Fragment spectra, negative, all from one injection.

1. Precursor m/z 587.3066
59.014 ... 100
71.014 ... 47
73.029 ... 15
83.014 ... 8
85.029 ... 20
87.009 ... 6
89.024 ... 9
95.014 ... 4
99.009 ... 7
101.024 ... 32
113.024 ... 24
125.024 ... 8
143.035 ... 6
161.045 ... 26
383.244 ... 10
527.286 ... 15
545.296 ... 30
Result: Composition C29H47O12-; not identified further.
Assigned peaks: 59.014 C2H3O2-; 71.014 C3H3O2-; 73.029 C3H5O2-; 83.014 C4H3O2-; 85.029 C4H5O2-; 87.009 C3H3O3-; 89.024 C3H5O3-; 95.014 C5H3O2-; 99.009 C4H3O3-; 101.024 C4H5O3-; 113.024 C5H5O3-; 125.024 C6H5O3-; 143.035 C6H7O4-; 161.045 C6H9O5-; 383.244 C21H35O6-; 527.286 C27H43O10- loss of C2H4O2; 545.296 C27H45O11- loss of C2H2O

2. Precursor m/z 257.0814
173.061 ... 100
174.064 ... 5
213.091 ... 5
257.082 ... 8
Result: Ion C15H13O4-, likely [M-H]- of C15H14O4; structure open.
Assigned peaks: 173.061 C11H9O2- loss of C4H4O2; 213.091 C14H13O2- loss of CO2; 257.082 precursor

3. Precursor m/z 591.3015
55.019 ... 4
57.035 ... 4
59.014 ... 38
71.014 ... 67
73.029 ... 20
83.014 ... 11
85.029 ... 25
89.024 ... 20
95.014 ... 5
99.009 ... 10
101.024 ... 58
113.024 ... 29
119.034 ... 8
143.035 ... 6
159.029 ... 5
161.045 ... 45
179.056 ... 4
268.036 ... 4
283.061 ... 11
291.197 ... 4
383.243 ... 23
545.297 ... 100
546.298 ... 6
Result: Composition C28H47O13-; not identified further.
Assigned peaks: 55.019 C3H3O-; 57.035 C3H5O-; 59.014 C2H3O2-; 71.014 C3H3O2-; 73.029 C3H5O2-; 83.014 C4H3O2-; 85.029 C4H5O2-; 89.024 C3H5O3-; 95.014 C5H3O2-; 99.009 C4H3O3-; 101.024 C4H5O3-; 113.024 C5H5O3-; 119.034 C4H7O4-; 143.035 C6H7O4-; 159.029 C6H7O5-; 161.045 C6H9O5-; 179.056 C6H11O6-; 283.061 C16H11O5-; 383.243 C21H35O6-; 545.297 C27H45O11- loss of CH2O2

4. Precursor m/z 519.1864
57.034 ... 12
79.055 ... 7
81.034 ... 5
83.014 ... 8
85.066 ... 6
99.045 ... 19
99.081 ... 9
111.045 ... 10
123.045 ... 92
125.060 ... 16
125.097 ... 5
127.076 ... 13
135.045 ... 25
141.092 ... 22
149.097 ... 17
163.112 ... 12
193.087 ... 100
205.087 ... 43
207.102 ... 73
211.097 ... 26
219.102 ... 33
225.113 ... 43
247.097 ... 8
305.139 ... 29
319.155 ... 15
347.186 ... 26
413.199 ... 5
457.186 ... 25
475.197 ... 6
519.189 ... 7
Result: Ion C26H31O11-, likely [M-H]- of C26H32O11; structure open.
Assigned peaks: 57.034 C3H5O-; 79.055 C6H7-; 81.034 C5H5O-; 83.014 C4H3O2-; 85.066 C5H9O-; 99.045 C5H7O2-; 99.081 C6H11O-; 111.045 C6H7O2-; 123.045 C7H7O2-; 125.060 C7H9O2-; 125.097 C8H13O-; 127.076 C7H11O2-; 135.045 C8H7O2-; 141.092 C8H13O2-; 149.097 C10H13O-; 163.112 C11H15O-; 193.087 C11H13O3-; 205.087 C12H13O3-; 207.102 C12H15O3-; 211.097 C11H15O4-; 219.102 C13H15O3-; 225.113 C12H17O4-; 247.097 C14H15O4-; 305.139 C17H21O5-; 319.155 C18H23O5-; 347.186 C20H27O5-; 457.186 C25H29O8- loss of CH2O3; 475.197 C25H31O9- loss of CO2; 519.189 precursor

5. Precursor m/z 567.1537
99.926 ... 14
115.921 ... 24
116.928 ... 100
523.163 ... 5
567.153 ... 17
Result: Unassigned.

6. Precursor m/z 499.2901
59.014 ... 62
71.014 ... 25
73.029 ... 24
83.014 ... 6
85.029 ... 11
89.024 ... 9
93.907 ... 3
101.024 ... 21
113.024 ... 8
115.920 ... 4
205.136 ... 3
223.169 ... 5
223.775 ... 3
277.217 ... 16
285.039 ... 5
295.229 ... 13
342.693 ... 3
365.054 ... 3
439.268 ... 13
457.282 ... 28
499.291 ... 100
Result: Composition C26H43O9-; not identified further.
Assigned peaks: 59.014 C2H3O2-; 71.014 C3H3O2-; 73.029 C3H5O2-; 83.014 C4H3O2-; 85.029 C4H5O2-; 89.024 C3H5O3-; 101.024 C4H5O3-; 113.024 C5H5O3-; 223.169 C14H23O2-; 277.217 C18H29O2-; 439.268 C24H39O7- loss of C2H4O2; 499.291 precursor

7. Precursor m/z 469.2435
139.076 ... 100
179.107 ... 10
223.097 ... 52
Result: Ion formula probably C24H37O9-.
Assigned peaks: 139.076 C8H11O2-; 179.107 C11H15O2-; 223.097 C12H15O4-

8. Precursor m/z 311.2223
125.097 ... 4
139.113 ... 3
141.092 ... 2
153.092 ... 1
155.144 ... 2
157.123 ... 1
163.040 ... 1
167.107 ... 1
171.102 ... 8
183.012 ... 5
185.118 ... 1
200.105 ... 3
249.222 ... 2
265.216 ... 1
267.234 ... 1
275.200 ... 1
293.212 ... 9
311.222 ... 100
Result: Composition C18H31O4-; not identified further.
Assigned peaks: 125.097 C8H13O-; 139.113 C9H15O-; 141.092 C8H13O2-; 153.092 C9H13O2-; 155.144 C10H19O-; 157.123 C9H17O2-; 167.107 C10H15O2-; 171.102 C9H15O3-; 185.118 C10H17O3-; 249.222 C17H29O- loss of CH2O3; 275.200 C18H27O2- loss of 2 H2O; 293.212 C18H29O3- loss of H2O; 311.222 precursor

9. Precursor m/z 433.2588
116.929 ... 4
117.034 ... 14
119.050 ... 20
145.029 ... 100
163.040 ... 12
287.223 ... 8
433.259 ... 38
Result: Ion C25H37O6-, likely [M-H]- of C25H38O6; structure open.
Assigned peaks: 117.034 C8H5O-; 119.050 C8H7O-; 145.029 C9H5O2-; 163.040 C9H7O3-; 287.223 C16H31O4-; 433.259 precursor
Structure candidates for C25H38O6 [M-H]-, most likely first: O=C(O)CCCCCCCC(O)CCCCCCCOC(=O)C=Cc1ccc(O)cc1 (in silico) 4%; O=C(O)CCCCCCCCC(O)CCCCCCOC(=O)C=Cc1ccc(O)cc1 (in silico) 4%; O=C(O)CCCCCCCCC(CCCCCCO)OC(=O)C=Cc1ccc(O)cc1 (in silico) 3%; none of these 89%

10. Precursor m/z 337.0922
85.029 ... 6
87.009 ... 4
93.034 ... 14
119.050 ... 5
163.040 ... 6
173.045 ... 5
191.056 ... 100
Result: Tentative: 1,3,4-trihydroxy-5-[(E)-3-(4-hydroxyphenyl)prop-2-enoyl]oxycyclohexane-1-carboxylic acid (C16H18O8, [M-H]-), O=C(C=Cc1ccc(O)cc1)OC1CC(O)(C(=O)O)CC(O)C1O, or a close isomer. Compound class: Organic oxygen compounds > Organooxygen compounds.
Assigned peaks: 93.034 C6H5O-; 163.040 C9H7O3-; 173.045 C7H9O5-; 191.056 C7H11O6-

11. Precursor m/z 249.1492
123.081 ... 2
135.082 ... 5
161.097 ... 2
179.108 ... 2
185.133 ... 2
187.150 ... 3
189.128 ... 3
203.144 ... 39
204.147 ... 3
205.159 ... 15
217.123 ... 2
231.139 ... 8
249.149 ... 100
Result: Composition C15H21O3-; not identified further. Likely class: Prenol lipids.
Assigned peaks: 123.081 C8H11O-; 135.082 C9H11O-; 161.097 C11H13O- loss of C4H8O2; 179.108 C11H15O2- loss of C4H6O; 185.133 C14H17- loss of CH2O2 + H2O; 187.150 C14H19- loss of CH2O3; 189.128 C13H17O- loss of C2H4O2; 203.144 C14H19O- loss of CH2O2; 205.159 C14H21O- loss of CO2; 217.123 C14H17O2- loss of CH4O; 231.139 C15H19O2- loss of H2O; 249.149 precursor

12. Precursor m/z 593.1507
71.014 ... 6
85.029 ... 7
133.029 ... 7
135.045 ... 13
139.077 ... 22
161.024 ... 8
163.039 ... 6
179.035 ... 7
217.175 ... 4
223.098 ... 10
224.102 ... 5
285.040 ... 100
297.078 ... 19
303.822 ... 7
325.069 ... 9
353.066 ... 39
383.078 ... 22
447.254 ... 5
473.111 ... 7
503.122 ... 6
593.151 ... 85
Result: Ion C27H29O15-, likely [M-H]- of C27H30O15; structure open. Likely class: Flavonoids.
Assigned peaks: 71.014 C3H3O2-; 85.029 C4H5O2-; 133.029 C8H5O2-; 135.045 C8H7O2-; 139.077 C8H11O2-; 161.024 C9H5O3-; 163.039 C9H7O3-; 179.035 C9H7O4-; 285.040 C15H9O6-; 353.066 C19H13O7-; 593.151 precursor
Structure candidates for C27H30O15 [M-H]-, most likely first: Vicenin 2, O=c1cc(-c2ccc(O)cc2)oc2c(C3OC(CO)C(O)C(O)C3O)c(O)c(C3OC(CO)C(O)C(O)C3O)c(O)c12 13%; none of these 87%

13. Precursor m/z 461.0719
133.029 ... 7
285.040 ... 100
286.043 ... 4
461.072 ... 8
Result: Luteolin 7-glucuronide, C21H18O12, [M-H]-, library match (level 2). SMILES O=C(O)C1OC(Oc2cc(O)c3c(=O)cc(-c4ccc(O)c(O)c4)oc3c2)C(O)C(O)C1O Alternative with the same formula: Luteolin 3'-o-glucuronide (O=C(O)C1OC(Oc2cc(-c3cc(=O)c4c(O)cc(O)cc4o3)ccc2O)C(O)C(O)C1O).
Assigned peaks: 133.029 C8H5O2-; 285.040 C15H9O6-; 461.072 precursor

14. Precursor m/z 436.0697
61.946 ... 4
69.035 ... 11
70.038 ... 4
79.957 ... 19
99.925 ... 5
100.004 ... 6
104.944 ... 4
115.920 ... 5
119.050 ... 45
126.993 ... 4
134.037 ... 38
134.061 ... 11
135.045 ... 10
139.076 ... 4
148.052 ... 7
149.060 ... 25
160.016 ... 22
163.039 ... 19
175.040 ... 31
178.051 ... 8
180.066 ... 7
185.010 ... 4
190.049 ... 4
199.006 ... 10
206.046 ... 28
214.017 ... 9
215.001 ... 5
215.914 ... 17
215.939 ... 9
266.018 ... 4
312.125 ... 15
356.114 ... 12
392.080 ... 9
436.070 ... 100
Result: Ion C19H18NO9S-, likely [M-H]- of C19H19NO9S; structure open. Likely class: Carboxylic acids and derivatives.
Assigned peaks: 69.035 C4H5O-; 100.004 C3H2NO3-; 119.050 C8H7O-; 134.037 C8H6O2-•; 134.061 C8H8NO-; 135.045 C8H7O2-; 139.076 C8H11O2-; 148.052 C9H8O2-•; 149.060 C9H9O2-; 163.039 C9H7O3-; 175.040 C10H7O3-; 178.051 C9H8NO3-; 180.066 C9H10NO3-; 199.006 C8H7O4S-; 206.046 C10H8NO4-; 214.017 C8H8NO4S-; 215.001 C8H7O5S-; 356.114 C19H18NO6- loss of SO3; 392.080 C18H18NO7S- loss of CO2; 436.070 precursor
Structure candidates for C19H19NO9S [M-H]-, most likely first: COc1cc(C=CC(=O)NC(Cc2ccc(OS(=O)(=O)O)cc2)C(=O)O)ccc1O (in silico) 13%; COc1cc(C=CC(=O)NC(Cc2ccc(O)cc2)C(=O)O)ccc1OS(=O)(=O)O (in silico) 4%; none of these 83%

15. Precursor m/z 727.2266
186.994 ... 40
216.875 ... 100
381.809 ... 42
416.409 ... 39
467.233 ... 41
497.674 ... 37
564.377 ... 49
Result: Not annotated.

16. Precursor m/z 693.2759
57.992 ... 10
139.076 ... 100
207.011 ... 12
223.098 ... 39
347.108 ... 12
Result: No annotation.

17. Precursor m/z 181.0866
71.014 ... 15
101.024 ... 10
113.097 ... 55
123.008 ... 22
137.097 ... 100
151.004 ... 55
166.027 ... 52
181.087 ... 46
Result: Ion C10H13O3-, likely [M-H]- of C10H14O3; structure open.
Assigned peaks: 71.014 C3H3O2-; 101.024 C4H5O3- loss of C6H8; 137.097 C9H13O- loss of CO2; 181.087 precursor
Structure candidates for C10H14O3 [M-H]-, most likely first: 4-hydroxy-6-pentylpyran-2-one, CCCCCc1cc(O)cc(=O)o1 13%; schizonepetin, CC1=C2CCC(C)CC2(O)OC1=O 4%; none of these 83%

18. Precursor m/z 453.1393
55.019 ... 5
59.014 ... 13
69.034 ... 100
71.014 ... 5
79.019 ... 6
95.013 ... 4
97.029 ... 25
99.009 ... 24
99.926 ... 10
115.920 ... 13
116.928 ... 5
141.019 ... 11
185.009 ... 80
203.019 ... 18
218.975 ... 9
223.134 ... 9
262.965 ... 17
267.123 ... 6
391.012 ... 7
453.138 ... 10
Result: Ion C21H25O11-, likely [M-H]- of C21H26O11; structure open.
Assigned peaks: 55.019 C3H3O-; 59.014 C2H3O2-; 69.034 C4H5O-; 71.014 C3H3O2-; 79.019 C5H3O-; 95.013 C5H3O2-; 97.029 C5H5O2-; 99.009 C4H3O3-; 141.019 C6H5O4-; 185.009 C7H5O6-; 203.019 C7H7O7-; 223.134 C13H19O3-; 267.123 C14H19O5-; 453.138 precursor
